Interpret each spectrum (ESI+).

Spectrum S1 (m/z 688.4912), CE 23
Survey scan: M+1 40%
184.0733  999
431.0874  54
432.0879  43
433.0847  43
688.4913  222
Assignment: Ion formula C37H71NO8P+; adduct and structure open. Retention time: 6.1 min.
Fragment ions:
- 184.0733 C5H15NO4P+
- 688.4913 C37H71NO8P+ precursor

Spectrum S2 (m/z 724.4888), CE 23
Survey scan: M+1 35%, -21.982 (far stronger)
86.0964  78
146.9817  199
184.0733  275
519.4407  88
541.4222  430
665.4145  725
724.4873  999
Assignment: Ion formula C38H72NNaO8P+; adduct and structure open. Class: Glycerophospholipids. Retention time: 6.2 min.
Fragment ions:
- 86.0964 C5H12N+
- 146.9817 C2H5NaO4P+
- 519.4407 C33H59O4+
- 665.4145 C35H63NaO8P+ loss of C3H9N
- 724.4873 C38H72NNaO8P+ precursor

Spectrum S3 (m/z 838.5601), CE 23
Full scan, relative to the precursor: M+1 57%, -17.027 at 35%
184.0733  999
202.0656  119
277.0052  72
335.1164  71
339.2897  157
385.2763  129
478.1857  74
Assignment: Ion formula C46H81NO10P+; adduct and structure open. Class: Glycerophospholipids. Retention time: 6.2 min.
Fragment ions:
- 184.0733 C5H15NO4P+
- 202.0656 C15H8N+
- 339.2897 C21H39O3+
- 385.2763 C28H35N+•

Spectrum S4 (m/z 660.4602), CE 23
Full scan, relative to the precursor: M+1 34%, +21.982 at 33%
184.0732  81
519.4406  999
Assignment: Ion formula C35H67NO8P+; adduct and structure open. Class: Glycerophospholipids. Retention time: 6.2 min.
Fragment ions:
- 184.0732 C5H15NO4P+
- 519.4406 C33H59O4+

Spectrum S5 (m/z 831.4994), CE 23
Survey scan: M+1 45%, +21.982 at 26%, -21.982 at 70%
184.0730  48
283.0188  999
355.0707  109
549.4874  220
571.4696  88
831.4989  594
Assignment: C41H77NaO13P+; most likely C41H77O13P as [M+Na]+. No structure assigned. Retention time: 6.3 min.
Fragment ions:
- 283.0188 C6H13NaO9P+
- 549.4874 C35H65O4+
- 571.4696 C35H64NaO4+
- 831.4989 C41H77NaO13P+ precursor

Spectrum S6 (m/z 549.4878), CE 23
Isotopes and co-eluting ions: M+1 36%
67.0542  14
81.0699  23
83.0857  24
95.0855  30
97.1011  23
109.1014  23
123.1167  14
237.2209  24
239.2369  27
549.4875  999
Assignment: Ion formula C35H65O4+; adduct and structure open. Co-elutes with S5, which gives this ion as a fragment: possibly formed in the source. Retention time: 6.3 min.
Fragment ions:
- 67.0542 C5H7+
- 81.0699 C6H9+
- 83.0857 C6H11+
- 95.0855 C7H11+
- 97.1011 C7H13+
- 109.1014 C8H13+
- 123.1167 C9H15+
- 237.2209 C16H29O+
- 239.2369 C16H31O+
- 549.4875 C35H65O4+ precursor

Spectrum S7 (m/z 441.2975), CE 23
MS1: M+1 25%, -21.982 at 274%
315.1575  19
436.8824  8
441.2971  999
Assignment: Ion formula C26H42NaO4+; adduct and structure open. This ion alone may not settle the call. Retention time: 6.3 min.
Fragment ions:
- 315.1575 C17H24NaO4+
- 441.2971 C26H42NaO4+ precursor

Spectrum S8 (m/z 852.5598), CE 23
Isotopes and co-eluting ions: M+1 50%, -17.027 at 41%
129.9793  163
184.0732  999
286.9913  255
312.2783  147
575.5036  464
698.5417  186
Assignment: Ion formula C43H83NO13P+; adduct and structure open. This ion alone may not settle the call. Retention time: 6.3 min.
Fragment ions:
- 184.0732 C5H15NO4P+
- 286.9913 C9H5NO10+•
- 575.5036 C37H67O4+

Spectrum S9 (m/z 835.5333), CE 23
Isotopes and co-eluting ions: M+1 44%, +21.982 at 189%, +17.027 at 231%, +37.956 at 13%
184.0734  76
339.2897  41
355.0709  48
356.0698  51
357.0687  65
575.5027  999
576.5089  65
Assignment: C43H80O13P+; most likely C43H79O13P as [M+H]+. No structure assigned. Retention time: 6.3 min.
Fragment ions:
- 339.2897 C21H39O3+
- 575.5027 C37H67O4+

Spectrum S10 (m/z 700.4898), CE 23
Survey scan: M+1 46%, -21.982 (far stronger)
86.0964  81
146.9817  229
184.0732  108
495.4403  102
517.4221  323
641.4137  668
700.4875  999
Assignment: Lipid PC 28:0 (C36H72NO8P, [M+Na]+), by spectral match. Only the total of carbons and double bonds is known. Retention time: 6.4 min.
Fragment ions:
- 86.0964 C5H12N+
- 146.9817 C2H5NaO4P+
- 495.4403 C31H59O4+
- 517.4221 C31H58NaO4+
- 641.4137 C33H63NaO8P+ loss of C3H9N
- 700.4875 C36H72NNaO8P+ precursor

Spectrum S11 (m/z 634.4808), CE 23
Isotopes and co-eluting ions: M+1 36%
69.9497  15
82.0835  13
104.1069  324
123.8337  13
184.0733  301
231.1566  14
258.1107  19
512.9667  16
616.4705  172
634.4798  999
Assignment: C34H69NO7P+; most likely C34H68NO7P as [M+H]+. No structure assigned. Retention time: 6.4 min.
Fragment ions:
- 104.1069 C5H14NO+
- 184.0733 C5H15NO4P+
- 258.1107 C8H21NO6P+
- 616.4705 C34H67NO6P+ loss of H2O
- 634.4798 C34H69NO7P+ precursor

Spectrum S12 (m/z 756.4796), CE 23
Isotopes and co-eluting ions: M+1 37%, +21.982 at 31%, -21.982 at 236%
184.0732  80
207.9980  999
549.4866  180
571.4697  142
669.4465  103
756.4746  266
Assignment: C38H72NNaO10P+; most likely C38H72NO10P as [M+Na]+. No structure assigned. Retention time: 6.4 min.
Fragment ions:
- 207.9980 C3H8NNaO6P+
- 571.4697 C35H64NaO4+
- 669.4465 C35H67NaO8P+ loss of C3H5NO2
- 756.4746 C38H72NNaO10P+ precursor

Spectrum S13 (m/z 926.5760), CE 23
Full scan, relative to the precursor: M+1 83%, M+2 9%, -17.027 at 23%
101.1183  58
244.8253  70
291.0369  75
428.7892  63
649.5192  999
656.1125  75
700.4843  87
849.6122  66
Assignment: Level 3: PI 40:7 | C49H81O13P | [M+NH4]+. Retention time: 6.4 min.
Fragment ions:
- 649.5192 C43H69O4+

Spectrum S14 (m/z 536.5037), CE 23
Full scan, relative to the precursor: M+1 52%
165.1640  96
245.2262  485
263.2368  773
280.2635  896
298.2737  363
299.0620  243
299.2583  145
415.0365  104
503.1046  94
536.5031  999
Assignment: Ion formula C34H66NO3+; adduct and structure open. Retention time: 6.4 min.
Fragment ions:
- 165.1640 C12H21+
- 245.2262 C18H29+
- 263.2368 C18H31O+
- 280.2635 C18H34NO+
- 298.2737 C18H36NO2+
- 299.2583 C18H35O3+
- 536.5031 C34H66NO3+ precursor

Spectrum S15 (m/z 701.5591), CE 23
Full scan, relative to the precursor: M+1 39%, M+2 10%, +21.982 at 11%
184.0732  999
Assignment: C39H78N2O6P+; most likely C39H77N2O6P as [M+H]+. No structure assigned. Class: Sphingolipids. Retention time: 6.4 min.
Fragment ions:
- 184.0732 C5H15NO4P+

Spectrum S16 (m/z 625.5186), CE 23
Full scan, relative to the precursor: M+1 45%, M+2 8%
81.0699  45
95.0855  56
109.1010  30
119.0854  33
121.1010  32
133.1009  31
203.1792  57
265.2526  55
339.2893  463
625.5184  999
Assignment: Ion formula C41H69O4+; adduct and structure open. Retention time: 6.5 min.
Fragment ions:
- 81.0699 C6H9+
- 95.0855 C7H11+
- 109.1010 C8H13+
- 119.0854 C9H11+
- 121.1010 C9H13+
- 133.1009 C10H13+
- 203.1792 C15H23+
- 265.2526 C18H33O+
- 339.2893 C21H39O3+
- 625.5184 C41H69O4+ precursor

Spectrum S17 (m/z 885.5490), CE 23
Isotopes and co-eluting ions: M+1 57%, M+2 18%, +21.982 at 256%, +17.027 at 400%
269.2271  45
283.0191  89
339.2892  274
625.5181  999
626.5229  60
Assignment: C47H82O13P+; most likely C47H81O13P as [M+H]+. No structure assigned. Class: Glycerophospholipids. Retention time: 6.5 min.
Fragment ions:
- 269.2271 C20H29+
- 339.2892 C21H39O3+

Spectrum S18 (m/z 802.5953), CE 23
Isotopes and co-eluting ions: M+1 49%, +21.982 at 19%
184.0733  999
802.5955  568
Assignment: Lipid PC 36:2;O (C44H84NO9P, [M+H]+); chains and positions are not fixed. Retention time: 6.5 min.
Fragment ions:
- 184.0733 C5H15NO4P+
- 802.5955 C44H85NO9P+ precursor

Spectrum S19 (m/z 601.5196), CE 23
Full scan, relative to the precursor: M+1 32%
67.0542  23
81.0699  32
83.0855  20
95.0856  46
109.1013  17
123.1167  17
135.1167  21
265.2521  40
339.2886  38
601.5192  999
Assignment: Ion formula C39H69O4+; adduct and structure open. Class: Glycerolipids. Retention time: 6.5 min.
Fragment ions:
- 67.0542 C5H7+
- 81.0699 C6H9+
- 83.0855 C6H11+
- 95.0856 C7H11+
- 109.1013 C8H13+
- 123.1167 C9H15+
- 135.1167 C10H15+
- 265.2521 C18H33O+
- 339.2886 C21H39O3+
- 601.5192 C39H69O4+ precursor

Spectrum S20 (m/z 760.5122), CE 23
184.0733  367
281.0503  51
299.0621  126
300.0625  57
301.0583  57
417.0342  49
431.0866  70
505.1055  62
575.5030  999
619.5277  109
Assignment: C40H75NO10P+; most likely C40H74NO10P as [M+H]+. No structure assigned. Class: Glycerophospholipids. Retention time: 6.5 min.
Fragment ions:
- 184.0733 C5H15NO4P+
- 575.5030 C37H67O4+
- 619.5277 C39H71O5+

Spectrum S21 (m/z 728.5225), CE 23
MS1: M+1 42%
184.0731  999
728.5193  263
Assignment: Lipid PC 32:3 (C40H74NO8P, [M+H]+); chains and positions are not fixed. Retention time: 6.5 min.
Fragment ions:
- 184.0731 C5H15NO4P+
- 728.5193 C40H75NO8P+ precursor

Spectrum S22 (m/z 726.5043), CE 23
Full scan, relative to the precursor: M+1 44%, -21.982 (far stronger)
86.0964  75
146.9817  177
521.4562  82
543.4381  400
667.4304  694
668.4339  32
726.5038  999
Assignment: Ion formula C38H74NNaO8P+; adduct and structure open. Class: Glycerophospholipids. Retention time: 6.5 min.
Fragment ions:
- 86.0964 C5H12N+
- 146.9817 C2H5NaO4P+
- 521.4562 C33H61O4+
- 543.4381 C33H60NaO4+
- 667.4304 C35H65NaO8P+ loss of C3H9N
- 726.5038 C38H74NNaO8P+ precursor

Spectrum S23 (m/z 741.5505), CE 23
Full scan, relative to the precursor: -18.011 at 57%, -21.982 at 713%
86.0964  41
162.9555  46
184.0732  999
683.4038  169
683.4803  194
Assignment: Ion formula C39H79N2NaO7P+; adduct and structure open. This ion alone may not settle the call. Retention time: 6.6 min.
Fragment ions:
- 86.0964 C5H12N+

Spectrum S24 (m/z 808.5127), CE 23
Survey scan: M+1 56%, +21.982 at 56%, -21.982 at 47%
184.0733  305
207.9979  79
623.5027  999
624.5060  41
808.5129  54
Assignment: C44H75NO10P+; most likely C44H74NO10P as [M+H]+. No structure assigned. Retention time: 6.6 min.
Fragment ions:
- 184.0733 C5H15NO4P+
- 623.5027 C41H67O4+
- 808.5129 C44H75NO10P+ precursor

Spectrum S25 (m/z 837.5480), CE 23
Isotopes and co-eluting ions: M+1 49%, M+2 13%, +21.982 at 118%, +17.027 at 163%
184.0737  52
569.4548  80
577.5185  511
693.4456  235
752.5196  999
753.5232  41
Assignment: C43H82O13P+; most likely C43H81O13P as [M+H]+. No structure assigned. Retention time: 6.6 min.
Fragment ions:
- 569.4548 C30H66O7P+
- 577.5185 C37H69O4+

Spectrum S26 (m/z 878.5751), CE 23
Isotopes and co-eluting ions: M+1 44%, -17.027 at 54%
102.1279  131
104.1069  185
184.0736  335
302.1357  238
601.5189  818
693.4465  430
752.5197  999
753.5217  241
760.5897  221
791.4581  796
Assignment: Ion formula C45H85NO13P+; adduct and structure open. This ion alone may not settle the call. Retention time: 6.6 min.
Fragment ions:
- 102.1279 C6H16N+
- 104.1069 C5H14NO+
- 184.0736 C5H15NO4P+
- 302.1357 C10H25NO7P+
- 601.5189 C39H69O4+

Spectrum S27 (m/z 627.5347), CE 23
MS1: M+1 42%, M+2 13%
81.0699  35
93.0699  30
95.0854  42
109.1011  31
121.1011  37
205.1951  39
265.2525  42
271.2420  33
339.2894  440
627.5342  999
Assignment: Ion formula C41H71O4+; adduct and structure open. Class: Glycerolipids. Retention time: 6.7 min.
Fragment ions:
- 81.0699 C6H9+
- 93.0699 C7H9+
- 95.0854 C7H11+
- 109.1011 C8H13+
- 121.1011 C9H13+
- 205.1951 C15H25+
- 265.2525 C18H33O+
- 271.2420 C20H31+
- 339.2894 C21H39O3+
- 627.5342 C41H71O4+ precursor

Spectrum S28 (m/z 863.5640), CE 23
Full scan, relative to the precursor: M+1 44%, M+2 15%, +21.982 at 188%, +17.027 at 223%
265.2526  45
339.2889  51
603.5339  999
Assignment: C45H84O13P+; most likely C45H83O13P as [M+H]+. No structure assigned. Retention time: 6.7 min.
Fragment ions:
- 265.2526 C18H33O+
- 339.2889 C21H39O3+
- 603.5339 C39H71O4+

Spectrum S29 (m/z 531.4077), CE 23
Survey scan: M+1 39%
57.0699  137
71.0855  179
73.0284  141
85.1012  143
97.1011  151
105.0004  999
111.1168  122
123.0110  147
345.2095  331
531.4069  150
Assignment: C30H59O5S+; most likely C30H58O5S as [M+H]+. No structure assigned. Retention time: 6.7 min.
Fragment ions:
- 57.0699 C4H9+
- 71.0855 C5H11+
- 73.0284 C3H5O2+
- 85.1012 C6H13+
- 97.1011 C7H13+
- 105.0004 C3H5O2S+
- 111.1168 C8H15+
- 123.0110 C3H7O3S+
- 345.2095 C18H33O4S+
- 531.4069 C30H59O5S+ precursor
Possible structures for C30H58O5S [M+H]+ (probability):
- Didodecyl 3,3'-sulphinylbispropionate, CCCCCCCCCCCCOC(=O)CC[S+]([O-])CCC(=O)OCCCCCCCCCCCC 0.44
- CCCCCCCCCCCCOC(=O)CCSCCC(=O)OCCCCCCC(O)CCCCC 0.04
- CCCCCCCCCCCCOC(=O)CCSCC(O)C(=O)OCCCCCCCCCCCC 0.03
- CCCCCCCCCCCCOC(=O)CCSCCC(=O)OCCCCCCCCCCCCO (in silico) 0.03
- something else 0.46

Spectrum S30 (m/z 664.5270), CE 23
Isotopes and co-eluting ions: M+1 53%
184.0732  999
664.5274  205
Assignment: Lipid PC O-28:0 (C36H74NO7P, [M+H]+); chains and positions are not fixed. Retention time: 6.7 min.
Fragment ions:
- 184.0732 C5H15NO4P+
- 664.5274 C36H75NO7P+ precursor

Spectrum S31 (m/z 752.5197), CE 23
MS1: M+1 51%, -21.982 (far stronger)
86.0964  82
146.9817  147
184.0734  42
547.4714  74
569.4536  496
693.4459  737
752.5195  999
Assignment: C40H76NNaO8P+; most likely C40H76NO8P as [M+Na]+. No structure assigned. Class: Glycerophospholipids. Retention time: 6.8 min.
Fragment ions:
- 86.0964 C5H12N+
- 146.9817 C2H5NaO4P+
- 547.4714 C35H63O4+
- 693.4459 C37H67NaO8P+ loss of C3H9N
- 752.5195 C40H76NNaO8P+ precursor

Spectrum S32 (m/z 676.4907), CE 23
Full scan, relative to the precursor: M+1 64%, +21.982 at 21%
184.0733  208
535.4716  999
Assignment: Ion formula C36H71NO8P+; adduct and structure open. Retention time: 6.8 min.
Fragment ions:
- 184.0733 C5H15NO4P+
- 535.4716 C34H63O4+

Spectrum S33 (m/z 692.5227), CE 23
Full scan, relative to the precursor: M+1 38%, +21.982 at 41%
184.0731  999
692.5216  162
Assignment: C37H75NO8P+; most likely C37H74NO8P as [M+H]+. No structure assigned. Retention time: 6.8 min.
Fragment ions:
- 184.0731 C5H15NO4P+
- 692.5216 C37H75NO8P+ precursor

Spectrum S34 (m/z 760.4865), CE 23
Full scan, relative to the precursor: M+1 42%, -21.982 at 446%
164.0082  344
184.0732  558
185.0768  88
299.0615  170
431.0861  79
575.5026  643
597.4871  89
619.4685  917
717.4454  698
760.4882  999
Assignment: Ion formula C41H72NNaO8P+; adduct and structure open. Retention time: 6.8 min.
Fragment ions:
- 164.0082 C2H8NNaO4P+
- 575.5026 C37H67O4+
- 597.4871 C39H65O4+
- 619.4685 C39H64NaO4+
- 717.4454 C39H67NaO8P+ loss of C2H5N
- 760.4882 C41H72NNaO8P+ precursor

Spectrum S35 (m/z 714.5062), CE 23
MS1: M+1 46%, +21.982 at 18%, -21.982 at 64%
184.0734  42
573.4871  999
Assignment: Lipid: PE 34:3 (C39H72NO8P, [M+H]+). Retention time: 6.8 min.
Fragment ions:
- 573.4871 C37H65O4+

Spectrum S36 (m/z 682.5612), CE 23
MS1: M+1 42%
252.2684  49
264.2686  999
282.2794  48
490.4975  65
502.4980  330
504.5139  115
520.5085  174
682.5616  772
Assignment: Ion formula C40H76NO7+; adduct and structure open. Class: Sphingolipids. Retention time: 6.8 min.
Fragment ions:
- 252.2684 C17H34N+
- 264.2686 C18H34N+
- 282.2794 C18H36NO+
- 490.4975 C33H64NO+
- 502.4980 C34H64NO+
- 504.5139 C34H66NO+
- 520.5085 C34H66NO2+
- 682.5616 C40H76NO7+ precursor

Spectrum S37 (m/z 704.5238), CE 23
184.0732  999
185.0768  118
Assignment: C38H75NO8P+; most likely C38H74NO8P as [M+H]+. No structure assigned. Retention time: 6.8 min.
Fragment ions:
- 184.0732 C5H15NO4P+

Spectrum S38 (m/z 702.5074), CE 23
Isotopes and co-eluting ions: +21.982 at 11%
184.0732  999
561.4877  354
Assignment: Ion formula C38H73NO8P+; adduct and structure open. Retention time: 6.9 min.
Fragment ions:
- 184.0732 C5H15NO4P+
- 561.4877 C36H65O4+

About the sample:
Organism: Homo sapiens
Acquired on: Thermo Orbitrap Exploris 240
Time: 72 hours post infection
Material: cultured fibroblast cells
Strain: HFF-hTERT fibroblasts
Treatment: mock infection
Sample: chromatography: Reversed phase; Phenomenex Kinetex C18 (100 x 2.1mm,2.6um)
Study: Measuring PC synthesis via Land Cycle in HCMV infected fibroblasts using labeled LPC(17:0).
